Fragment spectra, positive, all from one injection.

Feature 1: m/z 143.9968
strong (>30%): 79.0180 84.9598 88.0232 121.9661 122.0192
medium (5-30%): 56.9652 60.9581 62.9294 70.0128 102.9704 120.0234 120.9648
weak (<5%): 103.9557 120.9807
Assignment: No confident match or formula. Eluted at 366 s.

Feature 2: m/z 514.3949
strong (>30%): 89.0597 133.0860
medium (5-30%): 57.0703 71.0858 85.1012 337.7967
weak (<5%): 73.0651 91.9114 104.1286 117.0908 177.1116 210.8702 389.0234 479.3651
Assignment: Likely formula C25H52O9 ([M+NH4]+, ion C25H56NO9+). Class: Organooxygen compounds. Estimated probability 0.94. Eluted at 355 s.
Possible structures for C25H52O9 [M+NH4]+ (probability): 0.46 CCCCCCCCCOCCOCCOCCOCCOCCOCCOCCOCCO; 0.03 CC(C)CCCCCCOCCOCCOCCOCCOCCOCCOCCOCCO (in silico); 0.51 other
Peak formulas, by exact mass: 177.1116 C8H17O4+; 133.0860 C6H13O3+; 117.0908 C6H13O2+; 89.0597 C4H9O2+; 85.1012 C6H13+; 73.0651 C4H9O+; 71.0858 C5H11+; 57.0703 C4H9+

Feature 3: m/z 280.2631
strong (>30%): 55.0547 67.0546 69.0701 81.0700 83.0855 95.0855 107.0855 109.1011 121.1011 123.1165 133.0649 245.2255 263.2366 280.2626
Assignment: The ion is C18H34NO+. Estimated probability 0.99. Eluted at 355 s.
Peak formulas, by exact mass: 280.2626 C18H34NO+ precursor; 263.2366 C18H31O+ (loss of NH3); 245.2255 C18H29+ (loss of H2O + NH3); 123.1165 C9H15+ (loss of C9H19NO); 121.1011 C9H13+ (loss of C9H21NO); 109.1011 C8H13+ (loss of C10H21NO); 107.0855 C8H11+ (loss of C10H23NO); 95.0855 C7H11+ (loss of C11H23NO); 83.0855 C6H11+ (loss of C12H23NO); 81.0700 C6H9+ (loss of C12H25NO); 69.0701 C5H9+; 67.0546 C5H7+; 55.0547 C4H7+

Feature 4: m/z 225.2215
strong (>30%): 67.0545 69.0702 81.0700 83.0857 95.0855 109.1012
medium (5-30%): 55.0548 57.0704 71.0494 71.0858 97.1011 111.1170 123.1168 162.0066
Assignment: The ion is C15H29O+. Estimated probability 1.00. Eluted at 375 s.
Peak formulas, by exact mass: 123.1168 C9H15+ (loss of C6H14O); 111.1170 C8H15+ (loss of C7H14O); 109.1012 C8H13+ (loss of C7H16O); 97.1011 C7H13+ (loss of C8H16O); 95.0855 C7H11+ (loss of C8H18O); 83.0857 C6H11+ (loss of C9H18O); 81.0700 C6H9+ (loss of C9H20O); 71.0858 C5H11+ (loss of C10H18O); 71.0494 C4H7O+ (loss of C11H22); 69.0702 C5H9+ (loss of C10H20O); 67.0545 C5H7+ (loss of C10H22O); 57.0704 C4H9+ (loss of C11H20O); 55.0548 C4H7+ (loss of C11H22O)

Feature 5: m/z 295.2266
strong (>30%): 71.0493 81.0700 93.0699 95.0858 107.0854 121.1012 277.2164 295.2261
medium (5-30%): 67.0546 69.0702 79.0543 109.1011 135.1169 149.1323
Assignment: The ion is C18H31O3+. Estimated probability 1.00. Eluted at 342 s.
Peak formulas, by exact mass: 295.2261 C18H31O3+ precursor; 277.2164 C18H29O2+ (loss of H2O); 149.1323 C11H17+ (loss of C7H14O3); 135.1169 C10H15+ (loss of C8H16O3); 121.1012 C9H13+ (loss of C9H18O3); 109.1011 C8H13+ (loss of C10H18O3); 107.0854 C8H11+ (loss of C10H20O3); 95.0858 C7H11+; 93.0699 C7H9+; 81.0700 C6H9+; 79.0543 C6H7+; 71.0493 C4H7O+; 69.0702 C5H9+; 67.0546 C5H7+

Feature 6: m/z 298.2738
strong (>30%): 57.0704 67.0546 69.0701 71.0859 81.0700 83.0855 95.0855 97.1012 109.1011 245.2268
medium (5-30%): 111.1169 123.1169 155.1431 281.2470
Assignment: The ion is C18H36NO2+. Estimated probability 1.00. Eluted at 324 s.
Peak formulas, by exact mass: 281.2470 C18H33O2+ (loss of NH3); 245.2268 C18H29+ (loss of 2 H2O + NH3); 155.1431 C10H19O+ (loss of C8H17NO); 123.1169 C9H15+ (loss of C9H21NO2); 111.1169 C8H15+ (loss of C10H21NO2); 109.1011 C8H13+ (loss of C10H23NO2); 97.1012 C7H13+; 95.0855 C7H11+; 83.0855 C6H11+; 81.0700 C6H9+; 71.0859 C5H11+; 69.0701 C5H9+; 67.0546 C5H7+; 57.0704 C4H9+

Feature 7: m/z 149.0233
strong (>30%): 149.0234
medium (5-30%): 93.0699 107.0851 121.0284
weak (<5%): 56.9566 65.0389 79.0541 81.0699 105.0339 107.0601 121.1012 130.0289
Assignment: The ion is C8H5O3+. Estimated probability 1.00. Eluted at 365 s.
Peak formulas, by exact mass: 149.0234 C8H5O3+ precursor; 121.0284 C7H5O2+ (loss of CO); 105.0339 C7H5O+ (loss of CO2); 65.0389 C5H5+ (loss of C3O3)

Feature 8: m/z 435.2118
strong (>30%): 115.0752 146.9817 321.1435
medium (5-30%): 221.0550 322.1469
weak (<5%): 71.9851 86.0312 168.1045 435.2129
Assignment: Likely formula C18H37O8P ([M+Na]+, ion C18H37NaO8P+). Estimated probability 0.98. Eluted at 373 s.
Possible structures for C18H37O8P [M+Na]+ (probability): 0.11 bis(2-butoxyethyl) 2-(4-oxobutoxy)ethyl phosphate, CCCCOCCOP(=O)(OCCOCCCC)OCCOCCCC=O; 0.08 CCCCOCCOP(=O)(OCCOCCCC)OCCOC(=O)CCC (in silico); 0.03 CCCCOCCOP(=O)(OCCOCCCC)OCCOC(=O)C(C)C (in silico); 0.78 other
Peak formulas, by exact mass: 435.2129 C18H37NaO8P+ precursor; 321.1435 C12H27NaO6P+ (loss of C6H10O2); 221.0550 C6H15NaO5P+; 146.9817 C2H5NaO4P+; 115.0752 C6H11O2+

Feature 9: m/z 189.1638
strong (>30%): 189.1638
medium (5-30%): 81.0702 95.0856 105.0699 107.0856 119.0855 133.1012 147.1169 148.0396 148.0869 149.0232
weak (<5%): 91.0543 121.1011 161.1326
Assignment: The ion is C14H21+. Estimated probability 1.00. Eluted at 330 s.
Peak formulas, by exact mass: 189.1638 C14H21+ precursor; 161.1326 C12H17+ (loss of C2H4); 147.1169 C11H15+ (loss of C3H6); 133.1012 C10H13+ (loss of C4H8); 121.1011 C9H13+ (loss of C5H8); 119.0855 C9H11+ (loss of C5H10); 107.0856 C8H11+ (loss of C6H10); 105.0699 C8H9+ (loss of C6H12); 95.0856 C7H11+ (loss of C7H10); 91.0543 C7H7+ (loss of C7H14); 81.0702 C6H9+ (loss of C8H12)

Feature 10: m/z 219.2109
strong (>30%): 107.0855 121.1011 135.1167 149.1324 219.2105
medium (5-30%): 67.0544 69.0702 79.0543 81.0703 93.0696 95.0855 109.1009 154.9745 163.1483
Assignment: The ion is C16H27+. Estimated probability 1.00. Eluted at 363 s.
Peak formulas, by exact mass: 219.2105 C16H27+ precursor; 163.1483 C12H19+ (loss of C4H8); 149.1324 C11H17+ (loss of C5H10); 135.1167 C10H15+ (loss of C6H12); 121.1011 C9H13+ (loss of C7H14); 109.1009 C8H13+ (loss of C8H14); 107.0855 C8H11+ (loss of C8H16); 95.0855 C7H11+ (loss of C9H16); 93.0696 C7H9+ (loss of C9H18); 81.0703 C6H9+ (loss of C10H18); 79.0543 C6H7+ (loss of C10H20); 69.0702 C5H9+ (loss of C11H18); 67.0544 C5H7+ (loss of C11H20)

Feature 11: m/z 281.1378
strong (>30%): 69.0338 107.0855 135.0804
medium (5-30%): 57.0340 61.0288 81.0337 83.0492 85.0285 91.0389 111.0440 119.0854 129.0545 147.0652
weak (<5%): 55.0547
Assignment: The ion is C15H21O5+. Estimated probability 1.00. Eluted at 334 s.
Possible structures for C15H22O6 [M+H-H2O]+ (probability): 0.27 Cc1ccc(C2OC(CO)C(O)C(C(O)CO)O2)cc1C; 0.09 Cc1ccc(C2OCC(O)C(C(O)C(O)CO)O2)cc1C; 0.07 Cc1ccc(C2OCC(O)C(C(O)C(O)CO)O2)c(C)c1; 0.57 other
Peak formulas, by exact mass: 147.0652 C6H11O4+ (loss of C9H10O); 135.0804 C9H11O+ (loss of C6H10O4); 129.0545 C6H9O3+ (loss of C9H12O2); 119.0854 C9H11+ (loss of C6H10O5); 111.0440 C6H7O2+ (loss of C9H14O3); 107.0855 C8H11+ (loss of C7H10O5); 91.0389 C3H7O3+ (loss of C12H14O2); 85.0285 C4H5O2+ (loss of C11H16O3); 83.0492 C5H7O+ (loss of C10H14O4); 81.0337 C5H5O+; 69.0338 C4H5O+; 61.0288 C2H5O2+; 57.0340 C3H5O+

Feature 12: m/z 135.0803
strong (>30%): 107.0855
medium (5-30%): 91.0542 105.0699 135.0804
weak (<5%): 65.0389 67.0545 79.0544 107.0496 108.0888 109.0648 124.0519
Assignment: The ion is C9H11O+. Estimated probability 1.00. Eluted at 333 s.
Peak formulas, by exact mass: 135.0804 C9H11O+ precursor; 109.0648 C7H9O+ (loss of C2H2); 107.0855 C8H11+ (loss of CO); 105.0699 C8H9+ (loss of CH2O); 91.0542 C7H7+ (loss of C2H4O); 79.0544 C6H7+ (loss of C3H4O)

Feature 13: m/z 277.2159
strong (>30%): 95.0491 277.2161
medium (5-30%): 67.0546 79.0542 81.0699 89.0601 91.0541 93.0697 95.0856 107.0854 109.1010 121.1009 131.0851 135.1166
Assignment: The ion is C18H29O2+. Estimated probability 0.99. Eluted at 350 s.
Peak formulas, by exact mass: 277.2161 C18H29O2+ precursor; 135.1166 C10H15+ (loss of C8H14O2); 131.0851 C10H11+ (loss of C8H18O2); 121.1009 C9H13+ (loss of C9H16O2); 109.1010 C8H13+ (loss of C10H16O2); 107.0854 C8H11+ (loss of C10H18O2); 95.0856 C7H11+ (loss of C11H18O2); 95.0491 C6H7O+ (loss of C12H22O); 93.0697 C7H9+ (loss of C11H20O2); 91.0541 C7H7+ (loss of C11H22O2); 81.0699 C6H9+ (loss of C12H20O2); 79.0542 C6H7+ (loss of C12H22O2); 67.0546 C5H7+

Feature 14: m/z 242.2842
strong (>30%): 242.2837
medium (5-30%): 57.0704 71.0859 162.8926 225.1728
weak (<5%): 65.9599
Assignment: The ion is C16H36N+. Estimated probability 1.00. Eluted at 323 s.
Peak formulas, by exact mass: 242.2837 C16H36N+ precursor; 71.0859 C5H11+ (loss of C11H25N); 57.0704 C4H9+ (loss of C12H27N)

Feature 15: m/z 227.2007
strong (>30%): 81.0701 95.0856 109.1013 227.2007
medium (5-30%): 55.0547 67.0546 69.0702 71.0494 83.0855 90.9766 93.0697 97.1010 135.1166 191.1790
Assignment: Likely formula C14H26O2 ([M+H]+, ion C14H27O2+). Estimated probability 0.90. Eluted at 350 s.
Possible structures for C14H26O2 [M+H]+ (probability): 0.06 oxacyclopentadecan-8-one, O=C1CCCCCCCOCCCCCC1; 0.05 14-hydroxytetradec-9-en-2-one, CC(=O)CCCCCCC=CCCCCO; 0.04 tetradeca-5,9-diene-1,14-diol, OCCCCC=CCCC=CCCCCO; 0.85 other
Peak formulas, by exact mass: 227.2007 C14H27O2+ precursor; 191.1790 C14H23+ (loss of 2 H2O); 109.1013 C8H13+ (loss of C6H14O2); 97.1010 C7H13+ (loss of C7H14O2); 95.0856 C7H11+ (loss of C7H16O2); 93.0697 C7H9+ (loss of C7H18O2); 83.0855 C6H11+ (loss of C8H16O2); 81.0701 C6H9+ (loss of C8H18O2); 71.0494 C4H7O+ (loss of C10H20O); 69.0702 C5H9+ (loss of C9H18O2); 67.0546 C5H7+ (loss of C9H20O2); 55.0547 C4H7+ (loss of C10H20O2)

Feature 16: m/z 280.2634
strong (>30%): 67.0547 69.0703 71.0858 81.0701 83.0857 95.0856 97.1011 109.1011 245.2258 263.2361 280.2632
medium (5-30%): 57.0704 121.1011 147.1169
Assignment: The ion is C18H34NO+. Class: Fatty Acyls. Estimated probability 1.00. Eluted at 325 s.
Peak formulas, by exact mass: 280.2632 C18H34NO+ precursor; 263.2361 C18H31O+ (loss of NH3); 245.2258 C18H29+ (loss of H2O + NH3); 147.1169 C11H15+ (loss of C7H19NO); 121.1011 C9H13+ (loss of C9H21NO); 109.1011 C8H13+ (loss of C10H21NO); 97.1011 C7H13+ (loss of C11H21NO); 95.0856 C7H11+ (loss of C11H23NO); 83.0857 C6H11+ (loss of C12H23NO); 81.0701 C6H9+ (loss of C12H25NO); 71.0858 C5H11+; 69.0703 C5H9+; 67.0547 C5H7+; 57.0704 C4H9+

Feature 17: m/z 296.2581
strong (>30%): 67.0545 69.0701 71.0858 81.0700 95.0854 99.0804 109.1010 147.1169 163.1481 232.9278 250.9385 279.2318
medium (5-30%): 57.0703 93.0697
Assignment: The ion is C18H34NO2+. Estimated probability 0.99. Eluted at 370 s.
Peak formulas, by exact mass: 279.2318 C18H31O2+ (loss of NH3); 163.1481 C12H19+ (loss of C6H15NO2); 147.1169 C11H15+ (loss of C7H19NO2); 109.1010 C8H13+ (loss of C10H21NO2); 99.0804 C6H11O+ (loss of C12H23NO); 95.0854 C7H11+; 93.0697 C7H9+; 81.0700 C6H9+; 71.0858 C5H11+; 69.0701 C5H9+; 67.0545 C5H7+; 57.0703 C4H9+

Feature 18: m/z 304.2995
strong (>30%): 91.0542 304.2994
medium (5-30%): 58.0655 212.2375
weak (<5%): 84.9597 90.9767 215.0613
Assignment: Benzododecinium, CCCCCCCCCCCC[N+](C)(C)Cc1ccccc1 or a close isomer (C21H38N, [M]+). Estimated probability 0.97. Eluted at 375 s.
Possible structures for C21H38N [M]+ (probability): 0.97 Benzododecinium, CCCCCCCCCCCC[N+](C)(C)Cc1ccccc1; 0.03 other
Peak formulas, by exact mass: 304.2994 C21H38N+ precursor; 212.2375 C14H30N+ (loss of C7H8); 91.0542 C7H7+; 58.0655 C3H8N+

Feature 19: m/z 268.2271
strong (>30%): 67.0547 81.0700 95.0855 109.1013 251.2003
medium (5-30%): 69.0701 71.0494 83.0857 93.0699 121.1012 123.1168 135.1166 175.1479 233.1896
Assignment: The ion is C16H30NO2+. Estimated probability 0.98. Eluted at 318 s.
Peak formulas, by exact mass: 251.2003 C16H27O2+ (loss of NH3); 233.1896 C16H25O+ (loss of H2O + NH3); 175.1479 C13H19+ (loss of C3H11NO2); 135.1166 C10H15+ (loss of C6H15NO2); 123.1168 C9H15+ (loss of C7H15NO2); 121.1012 C9H13+ (loss of C7H17NO2); 109.1013 C8H13+ (loss of C8H17NO2); 95.0855 C7H11+ (loss of C9H19NO2); 93.0699 C7H9+ (loss of C9H21NO2); 83.0857 C6H11+ (loss of C10H19NO2); 81.0700 C6H9+ (loss of C10H21NO2); 71.0494 C4H7O+ (loss of C12H23NO); 69.0701 C5H9+ (loss of C11H21NO2); 67.0547 C5H7+

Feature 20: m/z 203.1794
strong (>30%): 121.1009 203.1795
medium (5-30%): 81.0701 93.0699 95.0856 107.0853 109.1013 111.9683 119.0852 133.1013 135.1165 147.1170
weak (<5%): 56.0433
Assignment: The ion is C15H23+. Estimated probability 1.00. Eluted at 354 s.
Peak formulas, by exact mass: 203.1795 C15H23+ precursor; 147.1170 C11H15+ (loss of C4H8); 135.1165 C10H15+ (loss of C5H8); 133.1013 C10H13+ (loss of C5H10); 121.1009 C9H13+ (loss of C6H10); 119.0852 C9H11+ (loss of C6H12); 109.1013 C8H13+ (loss of C7H10); 107.0853 C8H11+ (loss of C7H12); 95.0856 C7H11+ (loss of C8H12); 93.0699 C7H9+ (loss of C8H14); 81.0701 C6H9+ (loss of C9H14)

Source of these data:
Organism: Homo sapiens
MS platform: Q Exactive
This injection: clinical group: sleep deprivation; extract: methanol-water (4:1); time: Visit1; material: blood plasma; sampling clock time: 23:15; method: C18 positive mode Q Exactive
Study: ONR Primary - Human-Plasma
Keywords: GNPS, metabolomics, sleep, humans
MassIVE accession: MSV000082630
